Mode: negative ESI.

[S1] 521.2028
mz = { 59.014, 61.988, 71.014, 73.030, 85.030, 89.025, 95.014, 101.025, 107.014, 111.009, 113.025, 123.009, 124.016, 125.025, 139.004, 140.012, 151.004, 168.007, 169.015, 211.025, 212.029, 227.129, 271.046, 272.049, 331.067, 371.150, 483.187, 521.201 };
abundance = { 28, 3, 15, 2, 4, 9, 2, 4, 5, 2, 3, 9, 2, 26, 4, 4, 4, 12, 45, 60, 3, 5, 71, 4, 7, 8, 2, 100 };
annotation = ["C2H3O2-", "", "C3H3O2-", "", "C4H5O2-", "C3H5O3-", "", "C4H5O3-", "", "", "C5H5O3-", "", "", "C6H5O3-", "", "", "", "C7H4O5-•", "C7H5O5-", "C9H7O6-", "", "C12H19O4-", "C11H11O8-", "", "C13H15O10-", "C21H23O6-", "", "C26H33O11- (precursor)"]
What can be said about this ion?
C26H33O11-; most likely C26H34O11 as [M-H]-. No structure assigned. Energy setting: 27.5.
Candidates for C26H34O11 [M-H]-, with the chance of each: CC1=CC(=O)CC(C)(C)C1C=CC(C)OC1OC(COC(=O)c2cc(O)c(O)c(O)c2)C(O)C(O)C1O, p=0.23; not listed, p=0.77

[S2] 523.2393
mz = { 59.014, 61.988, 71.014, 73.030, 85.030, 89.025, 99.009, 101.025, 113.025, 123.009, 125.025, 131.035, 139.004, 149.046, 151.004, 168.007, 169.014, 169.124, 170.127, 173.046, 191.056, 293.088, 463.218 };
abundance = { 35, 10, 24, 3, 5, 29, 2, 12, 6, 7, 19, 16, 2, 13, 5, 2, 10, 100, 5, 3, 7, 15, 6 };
annotation = ["C2H3O2-", "", "C3H3O2-", "", "C4H5O2-", "C3H5O3-", "", "C4H5O3-", "C5H5O3-", "", "C6H5O3-", "C5H7O4-", "", "C5H9O5-", "", "", "C7H5O5-", "C10H17O2-", "", "", "C7H11O6-", "C11H17O9-", "C21H35O11- loss of C2H4O2"]
What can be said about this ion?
The ion is C23H39O13-. Energy setting: 27.5.

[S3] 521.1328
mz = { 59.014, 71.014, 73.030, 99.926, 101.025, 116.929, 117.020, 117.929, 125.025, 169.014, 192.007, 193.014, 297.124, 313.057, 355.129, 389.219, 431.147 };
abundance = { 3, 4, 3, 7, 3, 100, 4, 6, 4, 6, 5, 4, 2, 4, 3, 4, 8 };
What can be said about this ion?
No confident match or formula. Energy setting: 27.5.

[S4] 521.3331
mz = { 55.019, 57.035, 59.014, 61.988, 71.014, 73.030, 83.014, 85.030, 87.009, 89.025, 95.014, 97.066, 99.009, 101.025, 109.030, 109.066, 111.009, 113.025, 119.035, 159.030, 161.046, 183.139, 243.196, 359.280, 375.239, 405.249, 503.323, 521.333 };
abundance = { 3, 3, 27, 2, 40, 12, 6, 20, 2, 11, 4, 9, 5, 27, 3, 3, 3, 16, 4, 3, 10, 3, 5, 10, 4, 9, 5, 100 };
annotation = ["C3H3O-", "C3H5O-", "C2H3O2-", "", "C3H3O2-", "C3H5O2-", "C4H3O2-", "C4H5O2-", "C3H3O3-", "C3H5O3-", "C5H3O2-", "C6H9O-", "C4H3O3-", "C4H5O3-", "C6H5O2-", "C7H9O-", "C5H3O3-", "C5H5O3-", "C4H7O4-", "C6H7O5-", "C6H9O5-", "C11H19O2-", "C14H27O3-", "C20H39O5-", "C19H35O7-", "C20H37O8-", "C26H47O9- loss of H2O", "C26H49O10- (precursor)"]
Which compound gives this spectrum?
The ion is C26H49O10-. Energy setting: 27.5.

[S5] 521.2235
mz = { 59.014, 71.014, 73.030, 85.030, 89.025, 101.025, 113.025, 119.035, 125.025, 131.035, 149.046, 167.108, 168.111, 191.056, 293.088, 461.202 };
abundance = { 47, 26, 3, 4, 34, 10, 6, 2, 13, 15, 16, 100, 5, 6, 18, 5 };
annotation = ["C2H3O2-", "C3H3O2-", "", "", "C3H5O3-", "C4H5O3-", "C5H5O3-", "", "C6H5O3-", "C5H7O4-", "C5H9O5-", "C10H15O2-", "", "C7H11O6-", "C11H17O9-", "C21H33O11- loss of C2H4O2"]
Which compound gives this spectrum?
The ion is C23H37O13-. Energy setting: 27.5.

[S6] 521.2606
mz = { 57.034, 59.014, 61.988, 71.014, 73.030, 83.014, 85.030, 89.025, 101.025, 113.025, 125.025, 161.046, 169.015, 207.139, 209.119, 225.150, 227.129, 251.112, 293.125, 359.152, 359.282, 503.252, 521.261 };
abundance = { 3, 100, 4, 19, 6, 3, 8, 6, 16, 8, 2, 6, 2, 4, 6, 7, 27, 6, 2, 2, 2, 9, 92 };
annotation = ["", "C2H3O2-", "", "C3H3O2-", "C3H5O2-", "", "C4H5O2-", "C3H5O3-", "C4H5O3-", "C5H5O3-", "", "C6H9O5-", "", "", "C12H17O3-", "C13H21O3-", "C12H19O4-", "", "", "", "", "", "C24H41O12- (precursor)"]
Best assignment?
C24H41O12-; most likely C24H42O12 as [M-H]-. No structure assigned. Energy setting: 27.5.

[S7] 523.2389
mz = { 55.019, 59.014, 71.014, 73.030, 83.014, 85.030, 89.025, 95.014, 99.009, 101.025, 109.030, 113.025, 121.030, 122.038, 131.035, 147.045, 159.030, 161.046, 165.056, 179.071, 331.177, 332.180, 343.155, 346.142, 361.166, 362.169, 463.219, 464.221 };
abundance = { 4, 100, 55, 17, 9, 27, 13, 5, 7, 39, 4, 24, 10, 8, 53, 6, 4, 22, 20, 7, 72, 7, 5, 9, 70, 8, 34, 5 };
annotation = ["C3H3O-", "C2H3O2-", "C3H3O2-", "C3H5O2-", "C4H3O2-", "C4H5O2-", "C3H5O3-", "C5H3O2-", "C4H3O3-", "C4H5O3-", "C6H5O2-", "C5H5O3-", "C7H5O2-", "", "C5H7O4-", "C9H7O2-", "C6H7O5-", "C6H9O5-", "C9H9O3-", "C10H11O3-", "C16H27O7-", "", "C20H23O5-", "", "C20H25O6-", "", "C21H35O11- loss of C2H4O2", ""]
Annotation?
The ion is C23H39O13-. Energy setting: 27.5.

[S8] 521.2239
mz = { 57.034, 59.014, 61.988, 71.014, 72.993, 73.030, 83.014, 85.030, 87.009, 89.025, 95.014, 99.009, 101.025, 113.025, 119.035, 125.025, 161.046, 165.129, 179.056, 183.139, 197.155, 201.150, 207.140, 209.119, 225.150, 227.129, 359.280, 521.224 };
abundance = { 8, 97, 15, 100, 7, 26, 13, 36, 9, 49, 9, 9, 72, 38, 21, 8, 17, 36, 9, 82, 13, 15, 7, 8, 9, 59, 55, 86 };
annotation = ["C3H5O-", "C2H3O2-", "", "C3H3O2-", "C2HO3-", "C3H5O2-", "C4H3O2-", "C4H5O2-", "C3H3O3-", "C3H5O3-", "C5H3O2-", "C4H3O3-", "C4H5O3-", "C5H5O3-", "C4H7O4-", "C6H5O3-", "C6H9O5-", "C11H17O-", "C6H11O6-", "C11H19O2-", "C12H21O2-", "C11H21O3-", "C13H19O2-", "C12H17O3-", "C13H21O3-", "C12H19O4-", "", "C23H37O13- (precursor)"]
Which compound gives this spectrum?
The ion is C23H37O13-. Energy setting: 27.5.

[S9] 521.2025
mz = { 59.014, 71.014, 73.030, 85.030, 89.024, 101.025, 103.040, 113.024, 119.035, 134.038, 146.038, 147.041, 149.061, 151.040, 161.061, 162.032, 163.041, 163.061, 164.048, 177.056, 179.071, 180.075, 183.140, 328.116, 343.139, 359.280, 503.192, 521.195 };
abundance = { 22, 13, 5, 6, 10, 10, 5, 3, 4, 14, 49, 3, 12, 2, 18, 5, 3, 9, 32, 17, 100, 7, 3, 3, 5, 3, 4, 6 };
annotation = ["C2H3O2-", "C3H3O2-", "C3H5O2-", "C4H5O2-", "C3H5O3-", "C4H5O3-", "C4H7O3-", "", "C4H7O4-", "C8H6O2-•", "C9H6O2-•", "", "C9H9O2-", "", "C10H9O2-", "", "", "C6H11O5-", "C9H8O3-•", "C10H9O3-", "C10H11O3-", "", "", "", "C16H23O8-", "", "", ""]
What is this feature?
C26H33O11-; most likely C26H34O11 as [M-H]-. No structure assigned. Energy setting: 27.5.

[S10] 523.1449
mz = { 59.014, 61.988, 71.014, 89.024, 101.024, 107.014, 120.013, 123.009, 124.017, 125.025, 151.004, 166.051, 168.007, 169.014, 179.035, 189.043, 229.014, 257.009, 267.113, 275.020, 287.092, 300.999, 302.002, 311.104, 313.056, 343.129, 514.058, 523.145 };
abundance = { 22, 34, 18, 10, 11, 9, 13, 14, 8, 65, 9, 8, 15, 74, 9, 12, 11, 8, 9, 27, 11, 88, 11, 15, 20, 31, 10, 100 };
annotation = ["C2H3O2-", "", "C3H3O2-", "C3H5O3-", "C4H5O3-", "", "", "", "", "C6H5O3-", "", "", "C7H4O5-•", "C7H5O5-", "C9H7O4-", "", "", "", "", "C13H7O7-", "C16H15O5-", "", "", "", "C13H13O9-", "", "", "C24H27O13- (precursor)"]
Which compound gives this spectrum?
The ion is C24H27O13-. Energy setting: 27.5.

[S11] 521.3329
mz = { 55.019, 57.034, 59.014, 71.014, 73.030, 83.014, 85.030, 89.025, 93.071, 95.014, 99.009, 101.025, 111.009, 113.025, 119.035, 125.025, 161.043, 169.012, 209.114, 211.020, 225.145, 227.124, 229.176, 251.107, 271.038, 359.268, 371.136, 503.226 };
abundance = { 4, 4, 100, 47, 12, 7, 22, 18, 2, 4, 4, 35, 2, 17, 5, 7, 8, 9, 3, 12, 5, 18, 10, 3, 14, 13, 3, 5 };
annotation = ["", "C3H5O-", "C2H3O2-", "C3H3O2-", "C3H5O2-", "C4H3O2-", "C4H5O2-", "C3H5O3-", "", "C5H3O2-", "C4H3O3-", "C4H5O3-", "", "C5H5O3-", "C4H7O4-", "C6H5O3-", "", "", "", "", "", "", "", "", "", "", "", ""]
Identity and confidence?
C26H49O10-; most likely C26H50O10 as [M-H]-. No structure assigned. Energy setting: 27.5.

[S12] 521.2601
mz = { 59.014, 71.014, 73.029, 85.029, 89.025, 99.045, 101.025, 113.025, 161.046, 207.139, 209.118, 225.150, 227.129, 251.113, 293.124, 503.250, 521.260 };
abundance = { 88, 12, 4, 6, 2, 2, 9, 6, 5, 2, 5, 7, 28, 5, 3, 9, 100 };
annotation = ["C2H3O2-", "C3H3O2-", "C3H5O2-", "C4H5O2-", "", "", "C4H5O3-", "C5H5O3-", "C6H9O5-", "", "C12H17O3-", "C13H21O3-", "C12H19O4-", "", "", "C24H39O11- loss of H2O", "C24H41O12- (precursor)"]
Which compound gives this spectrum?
The ion is C24H41O12-. Energy setting: 27.5.

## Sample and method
Species named by the depositors: Quercus aliena var. acutiserrata
Mass spectrometer: Q Exactive
Title: Reference metabolome of Quercus aliena var. acutiserrata, several tissues, redundant spectra removed
